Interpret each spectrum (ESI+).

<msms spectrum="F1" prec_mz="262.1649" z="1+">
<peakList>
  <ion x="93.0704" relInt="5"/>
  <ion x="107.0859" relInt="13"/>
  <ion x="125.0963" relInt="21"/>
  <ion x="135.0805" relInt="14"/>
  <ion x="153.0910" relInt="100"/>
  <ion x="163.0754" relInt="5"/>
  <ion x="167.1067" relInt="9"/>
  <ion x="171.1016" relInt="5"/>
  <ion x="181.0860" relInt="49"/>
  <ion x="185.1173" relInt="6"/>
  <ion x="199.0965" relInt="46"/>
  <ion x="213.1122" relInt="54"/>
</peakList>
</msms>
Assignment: Ion C12H24NO5+, likely [M+NH4]+ of C12H20O5; structure open. (p = 0.99). Retention time: 432 s.
Chance of each structure for C12H20O5 [M+NH4]+: dimethyl 4-oxodecanedioate, COC(=O)CCCCCC(=O)CCC(=O)OC (0.42) | dimethyl 5-oxodecanedioate, COC(=O)CCCCC(=O)CCCC(=O)OC (0.04) | none of these (0.54)
Peak formulas, by exact mass: 93.0704: C7H9+ | 107.0859: C8H11+ | 125.0963: C8H13O+ | 135.0805: C9H11O+ | 153.0910: C9H13O2+ | 163.0754: C10H11O2+ | 167.1067: C10H15O2+ | 171.1016: C9H15O3+ | 181.0860: C10H13O3+ | 185.1173: C10H17O3+ | 199.0965: C10H15O4+ | 213.1122: C11H17O4+

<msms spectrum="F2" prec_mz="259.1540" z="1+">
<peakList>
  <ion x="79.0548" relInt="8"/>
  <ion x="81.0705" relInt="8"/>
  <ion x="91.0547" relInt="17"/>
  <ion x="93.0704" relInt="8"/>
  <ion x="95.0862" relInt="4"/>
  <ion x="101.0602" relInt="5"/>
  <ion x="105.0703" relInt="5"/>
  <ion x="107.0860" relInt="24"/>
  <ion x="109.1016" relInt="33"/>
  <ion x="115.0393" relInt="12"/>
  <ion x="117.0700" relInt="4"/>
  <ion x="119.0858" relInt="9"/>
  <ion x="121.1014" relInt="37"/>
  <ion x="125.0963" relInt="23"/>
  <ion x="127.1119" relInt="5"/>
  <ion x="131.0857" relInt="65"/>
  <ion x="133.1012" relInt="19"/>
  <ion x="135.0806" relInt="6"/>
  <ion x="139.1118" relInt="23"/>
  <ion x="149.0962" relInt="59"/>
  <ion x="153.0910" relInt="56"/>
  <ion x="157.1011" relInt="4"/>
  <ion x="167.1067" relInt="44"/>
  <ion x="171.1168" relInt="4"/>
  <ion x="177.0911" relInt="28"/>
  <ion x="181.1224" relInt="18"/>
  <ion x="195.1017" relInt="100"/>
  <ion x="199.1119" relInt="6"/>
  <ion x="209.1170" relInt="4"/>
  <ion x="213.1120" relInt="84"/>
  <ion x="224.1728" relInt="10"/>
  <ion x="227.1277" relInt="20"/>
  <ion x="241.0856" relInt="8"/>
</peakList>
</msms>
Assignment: Ion C13H23O5+, likely [M+H]+ of C13H22O5; structure open. (p = 0.98). Retention time: 468 s.
Peak formulas, by exact mass: 79.0548: C6H7+ | 81.0705: C6H9+ | 91.0547: C7H7+ | 93.0704: C7H9+ | 95.0862: C7H11+ | 101.0602: C5H9O2+ | 105.0703: C8H9+ | 107.0860: C8H11+ | 109.1016: C8H13+ | 115.0393: C5H7O3+ | 117.0700: C9H9+ | 119.0858: C9H11+ | 121.1014: C9H13+ | 125.0963: C8H13O+ | 127.1119: C8H15O+ | 131.0857: C10H11+ | 133.1012: C10H13+ | 135.0806: C9H11O+ | 139.1118: C9H15O+ | 149.0962: C10H13O+ | 153.0910: C9H13O2+ | 157.1011: C12H13+ | 167.1067: C10H15O2+ | 177.0911: C11H13O2+ | 181.1224: C11H17O2+ | 195.1017: C11H15O3+ | 209.1170: C12H17O3+ | 213.1120: C11H17O4+ | 227.1277: C12H19O4+

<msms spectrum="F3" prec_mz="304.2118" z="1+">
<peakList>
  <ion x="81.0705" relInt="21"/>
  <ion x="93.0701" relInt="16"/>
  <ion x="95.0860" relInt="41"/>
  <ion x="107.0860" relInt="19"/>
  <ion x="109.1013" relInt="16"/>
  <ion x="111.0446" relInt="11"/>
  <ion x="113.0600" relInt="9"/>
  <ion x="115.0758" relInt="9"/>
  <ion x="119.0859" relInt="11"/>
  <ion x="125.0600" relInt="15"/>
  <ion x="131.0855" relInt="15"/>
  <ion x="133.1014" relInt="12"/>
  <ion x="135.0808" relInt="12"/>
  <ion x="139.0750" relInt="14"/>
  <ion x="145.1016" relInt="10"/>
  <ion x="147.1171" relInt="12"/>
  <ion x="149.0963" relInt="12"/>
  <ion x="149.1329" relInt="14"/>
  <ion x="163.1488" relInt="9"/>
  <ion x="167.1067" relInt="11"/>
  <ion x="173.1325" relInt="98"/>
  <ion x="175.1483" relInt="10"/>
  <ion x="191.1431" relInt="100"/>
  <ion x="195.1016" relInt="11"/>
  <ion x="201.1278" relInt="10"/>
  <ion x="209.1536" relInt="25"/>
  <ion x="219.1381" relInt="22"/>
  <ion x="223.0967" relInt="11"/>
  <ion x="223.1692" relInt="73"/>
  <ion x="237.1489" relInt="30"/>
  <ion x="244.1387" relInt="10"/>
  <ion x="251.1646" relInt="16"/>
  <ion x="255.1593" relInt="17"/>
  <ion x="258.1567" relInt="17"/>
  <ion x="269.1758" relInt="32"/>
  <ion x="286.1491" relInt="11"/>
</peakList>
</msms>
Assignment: Ion C15H30NO5+, likely [M+NH4]+ of C15H26O5; structure open. (p = 0.97). Retention time: 490 s.
Peak formulas, by exact mass: 81.0705: C6H9+ | 93.0701: C7H9+ | 95.0860: C7H11+ | 107.0860: C8H11+ | 109.1013: C8H13+ | 111.0446: C6H7O2+ | 113.0600: C6H9O2+ | 115.0758: C6H11O2+ | 119.0859: C9H11+ | 125.0600: C7H9O2+ | 131.0855: C10H11+ | 133.1014: C10H13+ | 135.0808: C9H11O+ | 139.0750: C8H11O2+ | 145.1016: C11H13+ | 147.1171: C11H15+ | 149.0963: C10H13O+ | 149.1329: C11H17+ | 163.1488: C12H19+ | 167.1067: C10H15O2+ | 173.1325: C13H17+ | 175.1483: C13H19+ | 191.1431: C13H19O+ | 201.1278: C14H17O+ | 209.1536: C13H21O2+ | 219.1381: C14H19O2+ | 223.1692: C14H23O2+ | 237.1489: C14H21O3+ | 251.1646: C15H23O3+ | 255.1593: C14H23O4+ | 269.1758: C15H25O4+

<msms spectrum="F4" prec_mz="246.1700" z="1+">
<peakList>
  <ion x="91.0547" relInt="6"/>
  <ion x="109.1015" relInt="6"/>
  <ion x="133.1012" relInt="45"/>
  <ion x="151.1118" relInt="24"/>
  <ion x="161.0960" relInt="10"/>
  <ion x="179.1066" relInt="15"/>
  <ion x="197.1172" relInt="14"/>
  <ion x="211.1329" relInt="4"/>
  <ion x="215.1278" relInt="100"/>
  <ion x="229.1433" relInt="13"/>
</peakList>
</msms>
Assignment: Ion C12H24NO4+, likely [M+NH4]+ of C12H20O4; structure open. (p = 0.99). Retention time: 473 s.
Chance of each structure for C12H20O4 [M+NH4]+: COC(=O)CCCCCCC1CCC(=O)O1 (in silico) (0.06) | none of these (0.94)
Peak formulas, by exact mass: 91.0547: C7H7+ | 109.1015: C8H13+ | 133.1012: C10H13+ | 151.1118: C10H15O+ | 161.0960: C11H13O+ | 179.1066: C11H15O2+ | 197.1172: C11H17O3+ | 211.1329: C12H19O3+ | 215.1278: C11H19O4+ | 229.1433: C12H21O4+

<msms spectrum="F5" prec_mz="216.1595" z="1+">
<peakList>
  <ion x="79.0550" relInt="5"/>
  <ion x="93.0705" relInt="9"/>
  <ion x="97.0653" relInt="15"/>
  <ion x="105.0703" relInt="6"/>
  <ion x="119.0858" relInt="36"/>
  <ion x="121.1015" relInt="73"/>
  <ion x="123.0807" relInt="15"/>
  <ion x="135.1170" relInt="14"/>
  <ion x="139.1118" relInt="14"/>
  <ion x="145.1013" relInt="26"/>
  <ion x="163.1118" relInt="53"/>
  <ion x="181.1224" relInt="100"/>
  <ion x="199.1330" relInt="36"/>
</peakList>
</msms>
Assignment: Ion C11H22NO3+, likely [M+NH4]+ of C11H18O3; structure open. (p = 0.99). Retention time: 362 s.
Chance of each structure for C11H18O3 [M+NH4]+: 5-(6-oxoheptyl)oxolan-2-one, CC(=O)CCCCCC1CCC(=O)O1 (0.30) | undecane-2,5,10-trione, CC(=O)CCCCC(=O)CCC(C)=O (0.12) | CC(=O)CCCCC1OC(=O)CC1C (in silico) (0.04) | none of these (0.54)
Peak formulas, by exact mass: 79.0550: C6H7+ | 93.0705: C7H9+ | 97.0653: C6H9O+ | 105.0703: C8H9+ | 119.0858: C9H11+ | 121.1015: C9H13+ | 123.0807: C8H11O+ | 135.1170: C10H15+ | 139.1118: C9H15O+ | 145.1013: C11H13+ | 163.1118: C11H15O+ | 181.1224: C11H17O2+ | 199.1330: C11H19O3+

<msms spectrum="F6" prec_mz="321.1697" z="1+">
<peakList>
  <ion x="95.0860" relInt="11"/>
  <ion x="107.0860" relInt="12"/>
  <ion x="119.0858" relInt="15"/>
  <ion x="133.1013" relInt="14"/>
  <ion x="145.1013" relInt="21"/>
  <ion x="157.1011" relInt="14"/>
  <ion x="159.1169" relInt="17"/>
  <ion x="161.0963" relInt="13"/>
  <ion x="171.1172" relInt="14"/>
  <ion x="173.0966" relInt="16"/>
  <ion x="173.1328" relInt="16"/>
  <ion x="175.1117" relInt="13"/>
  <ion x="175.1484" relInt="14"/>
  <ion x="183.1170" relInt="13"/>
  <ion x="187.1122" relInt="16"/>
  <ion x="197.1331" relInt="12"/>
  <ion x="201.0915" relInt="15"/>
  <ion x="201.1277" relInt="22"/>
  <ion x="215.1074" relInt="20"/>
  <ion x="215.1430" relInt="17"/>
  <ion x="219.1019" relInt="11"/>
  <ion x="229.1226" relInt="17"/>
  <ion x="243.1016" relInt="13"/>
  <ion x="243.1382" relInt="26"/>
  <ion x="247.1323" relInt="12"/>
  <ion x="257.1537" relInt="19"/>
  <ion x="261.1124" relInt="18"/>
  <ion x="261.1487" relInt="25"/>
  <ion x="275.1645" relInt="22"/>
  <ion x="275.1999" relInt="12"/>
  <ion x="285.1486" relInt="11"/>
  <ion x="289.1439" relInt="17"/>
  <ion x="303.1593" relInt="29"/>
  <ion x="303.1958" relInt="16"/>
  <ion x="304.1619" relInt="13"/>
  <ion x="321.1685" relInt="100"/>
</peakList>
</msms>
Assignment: Unassigned. Retention time: 500 s.

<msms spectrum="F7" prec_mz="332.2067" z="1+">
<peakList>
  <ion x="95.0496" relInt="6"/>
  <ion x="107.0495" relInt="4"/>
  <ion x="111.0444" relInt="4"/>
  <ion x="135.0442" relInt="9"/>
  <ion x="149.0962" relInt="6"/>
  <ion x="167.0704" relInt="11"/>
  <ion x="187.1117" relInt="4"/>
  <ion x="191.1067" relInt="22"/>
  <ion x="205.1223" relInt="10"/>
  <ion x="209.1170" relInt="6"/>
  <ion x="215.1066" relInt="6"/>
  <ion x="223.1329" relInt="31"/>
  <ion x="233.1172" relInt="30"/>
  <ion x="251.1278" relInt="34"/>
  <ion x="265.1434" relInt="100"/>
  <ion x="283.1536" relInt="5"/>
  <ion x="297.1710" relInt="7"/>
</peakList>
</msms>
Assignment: Ion C16H30NO6+, likely [M+NH4]+ of C16H26O6; structure open. (p = 1.00). Retention time: 503 s.
Peak formulas, by exact mass: 95.0496: C6H7O+ | 107.0495: C7H7O+ | 111.0444: C6H7O2+ | 135.0442: C8H7O2+ | 149.0962: C10H13O+ | 167.0704: C9H11O3+ | 187.1117: C13H15O+ | 205.1223: C13H17O2+ | 215.1066: C14H15O2+ | 223.1329: C13H19O3+ | 233.1172: C14H17O3+ | 251.1278: C14H19O4+ | 265.1434: C15H21O4+ | 297.1710: C16H25O5+

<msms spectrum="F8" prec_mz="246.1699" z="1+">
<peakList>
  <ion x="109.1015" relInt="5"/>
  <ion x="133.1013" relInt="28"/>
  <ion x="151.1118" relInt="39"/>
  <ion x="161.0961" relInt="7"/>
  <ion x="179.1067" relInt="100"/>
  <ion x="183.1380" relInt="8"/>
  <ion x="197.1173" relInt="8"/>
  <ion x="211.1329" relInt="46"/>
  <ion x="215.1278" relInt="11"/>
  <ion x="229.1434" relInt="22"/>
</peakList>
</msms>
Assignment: Ion C12H24NO4+, likely [M+NH4]+ of C12H20O4; structure open. (p = 0.99). Retention time: 445 s.
Peak formulas, by exact mass: 109.1015: C8H13+ | 133.1013: C10H13+ | 151.1118: C10H15O+ | 161.0961: C11H13O+ | 179.1067: C11H15O2+ | 183.1380: C11H19O2+ | 197.1173: C11H17O3+ | 211.1329: C12H19O3+ | 215.1278: C11H19O4+ | 229.1434: C12H21O4+

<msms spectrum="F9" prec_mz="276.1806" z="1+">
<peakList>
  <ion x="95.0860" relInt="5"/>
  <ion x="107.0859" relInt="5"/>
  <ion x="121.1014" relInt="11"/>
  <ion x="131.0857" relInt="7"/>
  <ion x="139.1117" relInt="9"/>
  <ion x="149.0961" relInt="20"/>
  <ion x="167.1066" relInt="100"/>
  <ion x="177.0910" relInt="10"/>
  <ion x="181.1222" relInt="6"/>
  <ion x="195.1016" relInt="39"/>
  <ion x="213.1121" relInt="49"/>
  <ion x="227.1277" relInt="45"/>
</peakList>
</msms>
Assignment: Ion C13H26NO5+, likely [M+NH4]+ of C13H22O5; structure open. (p = 1.00). Retention time: 489 s.
Chance of each structure for C13H22O5 [M+NH4]+: dimethyl 4-oxoundecanedioate, COC(=O)CCCCCCC(=O)CCC(=O)OC (0.43) | dimethyl 6-oxoundecanedioate, COC(=O)CCCCC(=O)CCCCC(=O)OC (0.09) | dimethyl 5-oxoundecanedioate, COC(=O)CCCCCC(=O)CCCC(=O)OC (0.06) | dimethyl 2-(4-oxobutyl)heptanedioate, COC(=O)CCCCC(CCCC=O)C(=O)OC (0.06) | none of these (0.36)
Peak formulas, by exact mass: 95.0860: C7H11+ | 107.0859: C8H11+ | 121.1014: C9H13+ | 131.0857: C10H11+ | 139.1117: C9H15O+ | 149.0961: C10H13O+ | 167.1066: C10H15O2+ | 177.0910: C11H13O2+ | 181.1222: C11H17O2+ | 195.1016: C11H15O3+ | 213.1121: C11H17O4+ | 227.1277: C12H19O4+

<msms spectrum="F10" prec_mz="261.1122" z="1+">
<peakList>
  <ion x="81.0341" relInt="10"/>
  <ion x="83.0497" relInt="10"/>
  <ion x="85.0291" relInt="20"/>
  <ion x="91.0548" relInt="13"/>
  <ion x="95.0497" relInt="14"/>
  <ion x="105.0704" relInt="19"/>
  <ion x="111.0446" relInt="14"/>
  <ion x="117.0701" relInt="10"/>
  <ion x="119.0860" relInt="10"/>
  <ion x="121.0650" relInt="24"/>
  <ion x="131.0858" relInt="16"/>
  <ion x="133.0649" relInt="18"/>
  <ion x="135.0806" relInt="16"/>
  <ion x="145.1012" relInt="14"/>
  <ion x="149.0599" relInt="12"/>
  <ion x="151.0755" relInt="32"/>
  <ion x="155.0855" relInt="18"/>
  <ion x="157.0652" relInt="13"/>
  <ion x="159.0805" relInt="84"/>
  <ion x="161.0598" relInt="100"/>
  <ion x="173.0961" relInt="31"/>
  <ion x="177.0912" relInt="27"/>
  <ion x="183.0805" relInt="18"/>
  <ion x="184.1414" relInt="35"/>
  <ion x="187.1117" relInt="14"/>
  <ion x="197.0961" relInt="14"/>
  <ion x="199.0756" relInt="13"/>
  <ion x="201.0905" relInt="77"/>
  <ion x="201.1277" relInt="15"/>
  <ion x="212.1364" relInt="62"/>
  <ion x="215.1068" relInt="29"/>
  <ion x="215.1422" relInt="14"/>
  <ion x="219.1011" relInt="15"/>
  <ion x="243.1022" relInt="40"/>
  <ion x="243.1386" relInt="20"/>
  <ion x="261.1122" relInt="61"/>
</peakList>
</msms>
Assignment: Ion formula C15H17O4+; adduct and structure open. (p = 1.00). Retention time: 440 s.
Peak formulas, by exact mass: 81.0341: C5H5O+ | 83.0497: C5H7O+ | 85.0291: C4H5O2+ | 91.0548: C7H7+ | 95.0497: C6H7O+ | 105.0704: C8H9+ | 111.0446: C6H7O2+ | 117.0701: C9H9+ | 119.0860: C9H11+ | 121.0650: C8H9O+ | 131.0858: C10H11+ | 133.0649: C9H9O+ | 135.0806: C9H11O+ | 145.1012: C11H13+ | 149.0599: C9H9O2+ | 151.0755: C9H11O2+ | 155.0855: C12H11+ | 157.0652: C11H9O+ | 159.0805: C11H11O+ | 161.0598: C10H9O2+ | 173.0961: C12H13O+ | 177.0912: C11H13O2+ | 183.0805: C13H11O+ | 187.1117: C13H15O+ | 197.0961: C14H13O+ | 199.0756: C13H11O2+ | 215.1068: C14H15O2+ | 243.1022: C15H15O3+ | 261.1122: precursor

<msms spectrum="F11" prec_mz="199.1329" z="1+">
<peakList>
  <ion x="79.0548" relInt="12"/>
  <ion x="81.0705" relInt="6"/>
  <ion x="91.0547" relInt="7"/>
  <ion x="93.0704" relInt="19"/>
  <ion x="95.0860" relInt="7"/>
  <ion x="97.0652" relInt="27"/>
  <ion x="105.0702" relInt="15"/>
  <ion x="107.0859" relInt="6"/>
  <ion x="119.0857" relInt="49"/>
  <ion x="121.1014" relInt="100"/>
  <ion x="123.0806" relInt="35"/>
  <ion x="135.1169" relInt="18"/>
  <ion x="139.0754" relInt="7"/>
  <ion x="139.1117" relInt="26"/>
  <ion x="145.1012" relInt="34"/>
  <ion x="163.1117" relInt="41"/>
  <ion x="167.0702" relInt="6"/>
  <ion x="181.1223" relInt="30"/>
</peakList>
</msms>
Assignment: Ion formula C11H19O3+; adduct and structure open. (p = 1.00) Possibly an in-source product of F5. Retention time: 361 s.
Peak formulas, by exact mass: 79.0548: C6H7+ | 81.0705: C6H9+ | 91.0547: C7H7+ | 93.0704: C7H9+ | 95.0860: C7H11+ | 97.0652: C6H9O+ | 105.0702: C8H9+ | 107.0859: C8H11+ | 119.0857: C9H11+ | 121.1014: C9H13+ | 123.0806: C8H11O+ | 135.1169: C10H15+ | 139.0754: C8H11O2+ | 139.1117: C9H15O+ | 145.1012: C11H13+ | 163.1117: C11H15O+ | 181.1223: C11H17O2+

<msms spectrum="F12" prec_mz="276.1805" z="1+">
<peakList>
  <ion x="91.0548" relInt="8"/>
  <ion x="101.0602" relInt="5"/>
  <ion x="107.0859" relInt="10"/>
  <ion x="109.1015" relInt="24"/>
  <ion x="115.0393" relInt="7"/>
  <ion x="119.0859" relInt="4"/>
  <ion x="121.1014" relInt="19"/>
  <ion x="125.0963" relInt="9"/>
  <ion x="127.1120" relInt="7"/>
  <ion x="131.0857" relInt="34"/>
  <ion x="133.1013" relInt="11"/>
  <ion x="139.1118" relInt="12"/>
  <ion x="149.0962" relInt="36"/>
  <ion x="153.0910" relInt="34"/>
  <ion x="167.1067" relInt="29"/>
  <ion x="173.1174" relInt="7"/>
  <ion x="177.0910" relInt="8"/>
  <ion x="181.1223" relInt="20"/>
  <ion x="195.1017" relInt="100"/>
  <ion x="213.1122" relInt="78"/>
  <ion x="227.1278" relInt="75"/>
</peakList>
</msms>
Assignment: Ion C13H26NO5+, likely [M+NH4]+ of C13H22O5; structure open. (p = 0.99). Retention time: 468 s.
Peak formulas, by exact mass: 91.0548: C7H7+ | 101.0602: C5H9O2+ | 107.0859: C8H11+ | 109.1015: C8H13+ | 115.0393: C5H7O3+ | 119.0859: C9H11+ | 121.1014: C9H13+ | 125.0963: C8H13O+ | 127.1120: C8H15O+ | 131.0857: C10H11+ | 133.1013: C10H13+ | 139.1118: C9H15O+ | 149.0962: C10H13O+ | 167.1067: C10H15O2+ | 173.1174: C9H17O3+ | 177.0910: C11H13O2+ | 181.1223: C11H17O2+ | 195.1017: C11H15O3+ | 213.1122: C11H17O4+ | 227.1278: C12H19O4+

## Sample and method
Source given for the study: environmental samples
Instrument: Q Exactive
Preparation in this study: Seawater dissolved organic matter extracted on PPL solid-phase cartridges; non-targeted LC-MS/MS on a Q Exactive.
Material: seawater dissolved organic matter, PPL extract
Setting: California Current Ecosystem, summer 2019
Extract: PPL solid-phase extraction
Project: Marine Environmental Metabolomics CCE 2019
